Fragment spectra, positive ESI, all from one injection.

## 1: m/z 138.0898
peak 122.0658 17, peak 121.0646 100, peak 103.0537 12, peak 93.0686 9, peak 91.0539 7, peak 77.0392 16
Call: Composition C8H12NO+; not identified further. Estimated probability 0.92. It comes off at 8.1 min.
Annotated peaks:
  77.0392 = C6H5+ (C2H7NO lost)
  91.0539 = C7H7+ (CH5NO lost)
  93.0686 = C7H9+ (CH3NO lost)
  103.0537 = C8H7+ (H2O + NH3 lost)
  121.0646 = C8H9O+ (NH3 lost)

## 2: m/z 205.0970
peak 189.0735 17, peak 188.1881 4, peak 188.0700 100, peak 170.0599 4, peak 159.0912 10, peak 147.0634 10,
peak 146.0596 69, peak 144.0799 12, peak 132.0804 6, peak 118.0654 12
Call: Level 2: Tryptophan | C11H12N2O2 | [M+H]+ | NC(Cc1c[nH]c2ccccc12)C(=O)O Alternative with the same formula: O=C(O)CNCc1c[nH]c2ccccc12. Compound class: Organoheterocyclic compounds > Indoles and derivatives. It comes off at 19.7 min.
Annotated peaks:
  118.0654 = C8H8N+ (C3H5NO2 lost)
  132.0804 = C9H10N+ (C2H3NO2 lost)
  144.0799 = C10H10N+ (CH3NO2 lost)
  146.0596 = C9H8NO+ (C2H5NO lost)
  159.0912 = C10H11N2+ (CH2O2 lost)
  170.0599 = C11H8NO+ (H2O + NH3 lost)
  188.0700 = C11H10NO2+ (NH3 lost)

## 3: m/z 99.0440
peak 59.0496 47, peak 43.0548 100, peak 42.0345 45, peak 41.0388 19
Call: Composition C5H7O2+; not identified further. Another ion of the same compound would help confirm this. Estimated probability 0.92. It comes off at 3.9 min.
Annotated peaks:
  41.0388 = C3H5+ (C2H2O2 lost)
  43.0548 = C3H7+ (C2O2 lost)

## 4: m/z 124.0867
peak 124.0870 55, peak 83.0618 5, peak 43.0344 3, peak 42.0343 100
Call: Likely formula C6H9N3 ([M+H]+, ion C6H10N3+). Estimated probability 0.92. It comes off at 40.0 min.
Annotated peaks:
  42.0343 = C2H4N+ (C4H6N2 lost)
  124.0870 = precursor
Candidates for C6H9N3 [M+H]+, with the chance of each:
  2,4,6-trimethyl-1,3,5-triazine, Cc1nc(C)nc(C)n1, p=0.25
  3,3'-Iminobispropanenitrile, N#CCCNCCC#N, p=0.10
  2,5-dimethylpyrimidin-4-amine, Cc1ncc(C)c(N)n1, p=0.03
  something else, p=0.62

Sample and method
Source: Fraxinus excelsior
Acquired on: 6520 Q-TOF LC/MS (Agilent)
This injection: health: high susceptibility to ash dieback; extract: 80% methanol; genotype: tree genotype J; material: leaf
Project: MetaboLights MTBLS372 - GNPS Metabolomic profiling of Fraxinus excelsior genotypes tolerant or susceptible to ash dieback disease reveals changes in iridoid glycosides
Keywords: Fraxinus excelsior
Repository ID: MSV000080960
